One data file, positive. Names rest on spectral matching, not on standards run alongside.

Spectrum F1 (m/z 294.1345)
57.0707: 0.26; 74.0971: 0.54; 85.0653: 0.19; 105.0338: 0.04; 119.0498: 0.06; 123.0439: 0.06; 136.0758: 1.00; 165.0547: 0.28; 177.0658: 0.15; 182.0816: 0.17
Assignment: Ion C15H20NO5+, likely [M+H]+ of C15H19NO5; structure open. Class: Carboxylic acids and derivatives. Confidence 0.98. Retention 3.0 min.
Fragment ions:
  57.0707 = C4H9+
  74.0971 = C4H12N+
  85.0653 = C5H9O+
  105.0338 = C7H5O+ (C8H15NO4 lost)
  119.0498 = C8H7O+ (C7H13NO4 lost)
  123.0439 = C7H7O2+ (C8H13NO3 lost)
  136.0758 = C8H10NO+ (C7H10O4 lost)
  165.0547 = C9H9O3+ (C6H11NO2 lost)
  182.0816 = C9H12NO3+ (C6H8O2 lost)

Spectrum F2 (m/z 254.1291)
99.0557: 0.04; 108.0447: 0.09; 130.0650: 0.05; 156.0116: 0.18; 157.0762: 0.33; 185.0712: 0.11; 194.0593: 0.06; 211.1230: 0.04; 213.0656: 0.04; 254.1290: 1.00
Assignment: Ion C15H16N3O+, likely [M+H]+ of C15H15N3O; structure open. Confidence 0.97. Retention 3.0 min.
Ranked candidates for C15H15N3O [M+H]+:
  0.44 CC(C)c1nc(O)c(C=C2C=Nc3ccccc32)[nH]1
  0.56 none of these
Fragment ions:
  99.0557 = C4H7N2O+ (C11H9N lost)
  108.0447 = C6H6NO+ (C9H10N2 lost)
  130.0650 = C9H8N+ (C6H8N2O lost)
  157.0762 = C10H9N2+ (C5H7NO lost)
  185.0712 = C11H9N2O+ (C4H7N lost)
  211.1230 = C14H15N2+ (HNCO lost)
  254.1290 = precursor

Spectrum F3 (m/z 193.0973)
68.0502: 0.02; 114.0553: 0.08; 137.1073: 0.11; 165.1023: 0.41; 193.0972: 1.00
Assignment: Composition C10H13N2O2+; not identified further. Confidence 0.99. Retention 3.0 min.
Ranked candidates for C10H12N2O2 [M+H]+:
  0.11 O=C1C2CCCN2C(=O)C2=CCCN12 (in silico)
  0.89 none of these
Fragment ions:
  68.0502 = C4H6N+ (C6H7NO2 lost)
  114.0553 = C5H8NO2+ (C5H5N lost)
  137.1073 = C8H13N2+ (C2O2 lost)
  165.1023 = C9H13N2O+ (CO lost)
  193.0972 = precursor

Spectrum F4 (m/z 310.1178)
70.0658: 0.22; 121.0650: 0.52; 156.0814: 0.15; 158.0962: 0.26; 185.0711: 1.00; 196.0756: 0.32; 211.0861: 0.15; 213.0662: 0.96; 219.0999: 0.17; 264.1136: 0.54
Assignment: Ion C17H16N3O3+, likely [M+H]+ of C17H15N3O3; structure open. Confidence 0.95. Retention 3.0 min.
Ranked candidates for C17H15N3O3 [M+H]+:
  0.41 O=C(O)C1CCCN1C(=O)c1cc2c(cn1)[nH]c1ccccc12
  0.59 none of these
Fragment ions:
  70.0658 = C4H8N+
  121.0650 = C8H9O+ (C9H7N3O2 lost)
  156.0814 = C11H10N+ (C6H6N2O3 lost)
  158.0962 = C11H12N+ (C6H4N2O3 lost)
  185.0711 = C11H9N2O+ (C6H7NO2 lost)
  196.0756 = C13H10NO+ (C4H6N2O2 lost)
  211.0861 = C13H11N2O+ (C4H5NO2 lost)
  213.0662 = C12H9N2O2+ (C5H7NO lost)
  219.0999 = C11H13N3O2+•
  264.1136 = C16H14N3O+ (CH2O2 lost)

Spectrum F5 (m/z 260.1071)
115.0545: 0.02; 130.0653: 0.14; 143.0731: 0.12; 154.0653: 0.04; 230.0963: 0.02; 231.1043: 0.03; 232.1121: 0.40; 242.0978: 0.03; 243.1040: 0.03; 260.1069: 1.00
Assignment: Ion C18H14NO+, likely [M+H]+ of C18H13NO; structure open. Confidence 0.95. Retention 3.0 min.
Fragment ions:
  115.0545 = C9H7+ (C9H7NO lost)
  130.0653 = C9H8N+ (C9H6O lost)
  143.0731 = C10H9N+•
  154.0653 = C11H8N+ (C7H6O lost)
  230.0963 = C17H12N+ (CH2O lost)
  232.1121 = C17H14N+ (CO lost)
  242.0978 = C18H12N+ (H2O lost)
  260.1069 = precursor

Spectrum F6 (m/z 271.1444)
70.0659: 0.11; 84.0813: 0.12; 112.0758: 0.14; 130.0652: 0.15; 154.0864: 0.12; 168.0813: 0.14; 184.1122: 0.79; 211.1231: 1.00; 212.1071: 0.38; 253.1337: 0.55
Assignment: Ion C16H19N2O2+, likely [M+H]+ of C16H18N2O2; structure open. Confidence 0.94. Retention 3.1 min.
Fragment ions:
  70.0659 = C4H8N+
  84.0813 = C5H10N+ (C11H9NO2 lost)
  112.0758 = C6H10NO+ (C10H9NO lost)
  130.0652 = C9H8N+ (C7H11NO2 lost)
  154.0864 = C8H12NO2+ (C8H7N lost)
  168.0813 = C12H10N+ (C4H9NO2 lost)
  184.1122 = C13H14N+ (C3H5NO2 lost)
  211.1231 = C14H15N2+ (C2H4O2 lost)
  212.1071 = C14H14NO+ (C2H5NO lost)
  253.1337 = C16H17N2O+ (H2O lost)

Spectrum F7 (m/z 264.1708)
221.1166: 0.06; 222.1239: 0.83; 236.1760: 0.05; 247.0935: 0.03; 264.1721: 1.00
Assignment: Composition C14H22N3O2+; not identified further. Confidence 0.99. Retention 3.1 min.
Fragment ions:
  222.1239 = C11H16N3O2+ (C3H6 lost)
  236.1760 = C13H22N3O+ (CO lost)
  264.1721 = precursor

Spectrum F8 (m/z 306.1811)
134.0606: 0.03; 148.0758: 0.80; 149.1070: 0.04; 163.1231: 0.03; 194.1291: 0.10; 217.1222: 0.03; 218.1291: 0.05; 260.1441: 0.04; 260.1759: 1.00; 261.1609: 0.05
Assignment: Ion C16H24N3O3+, likely [M+H]+ of C16H23N3O3; structure open. Confidence 0.86. Retention 3.1 min.
Fragment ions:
  148.0758 = C9H10NO+ (C7H14N2O2 lost)
  149.1070 = C9H13N2+ (C7H11NO3 lost)
  194.1291 = C10H16N3O+ (C6H8O2 lost)
  218.1291 = C12H16N3O+ (C4H8O2 lost)
  260.1759 = C15H22N3O+ (CH2O2 lost)
  261.1609 = C15H21N2O2+ (CH3NO lost)

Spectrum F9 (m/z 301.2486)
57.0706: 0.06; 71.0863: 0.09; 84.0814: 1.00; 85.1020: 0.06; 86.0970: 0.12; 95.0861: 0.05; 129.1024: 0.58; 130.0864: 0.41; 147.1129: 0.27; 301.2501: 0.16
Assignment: Level 2: Lys-C10:0 | C16H32N2O3 | [M+H]+ | CCCCCCCCCC(=O)NC(CCCCN)C(=O)O The isomer C10:0 N-Acyl Lysine (CCCCCCCCCC(=O)NCCCCC(N)C(=O)O) fits about as well. Retention 3.1 min.
Fragment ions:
  57.0706 = C4H9+
  71.0863 = C5H11+
  84.0814 = C5H10N+
  85.1020 = C6H13+
  95.0861 = C7H11+
  129.1024 = C6H13N2O+ (C10H20O2 lost)
  130.0864 = C6H12NO2+ (C10H21NO lost)
  147.1129 = C6H15N2O2+ (C10H18O lost)
  301.2501 = precursor

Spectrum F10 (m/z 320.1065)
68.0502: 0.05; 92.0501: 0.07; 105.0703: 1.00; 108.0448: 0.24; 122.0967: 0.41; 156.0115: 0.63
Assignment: Ion C15H18N3O3S+, likely [M+H]+ of C15H17N3O3S; structure open. Class: Benzene and substituted derivatives. Confidence 1.00. Retention 3.1 min.
Ranked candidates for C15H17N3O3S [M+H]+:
  0.23 Nc1ccc(S(=O)(=O)NC(=O)NCCc2ccccc2)cc1 (in silico)
  0.77 none of these
Fragment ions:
  68.0502 = C4H6N+
  92.0501 = C6H6N+
  105.0703 = C8H9+
  108.0448 = C6H6NO+
  122.0967 = C8H12N+ (C7H6N2O3S lost)
  156.0115 = C6H6NO2S+ (C9H12N2O lost)

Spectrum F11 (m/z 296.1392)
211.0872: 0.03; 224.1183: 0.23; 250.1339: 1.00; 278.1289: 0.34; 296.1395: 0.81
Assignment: Ion C17H18N3O2+, likely [M+H]+ of C17H17N3O2; structure open. Confidence 0.74. Retention 3.2 min.
Fragment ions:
  224.1183 = C14H14N3+ (C3H4O2 lost)
  250.1339 = C16H16N3+ (CH2O2 lost)
  278.1289 = C17H16N3O+ (H2O lost)
  296.1395 = precursor

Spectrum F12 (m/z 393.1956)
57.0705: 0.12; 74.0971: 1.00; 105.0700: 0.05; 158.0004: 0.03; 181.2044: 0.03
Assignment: Not annotated. Retention 3.2 min.

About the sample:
Organism or sample type: Bacillus subtilis
Treatment: asulam
Title: ChemProp2-Xenobiotic Metabolism
Tags: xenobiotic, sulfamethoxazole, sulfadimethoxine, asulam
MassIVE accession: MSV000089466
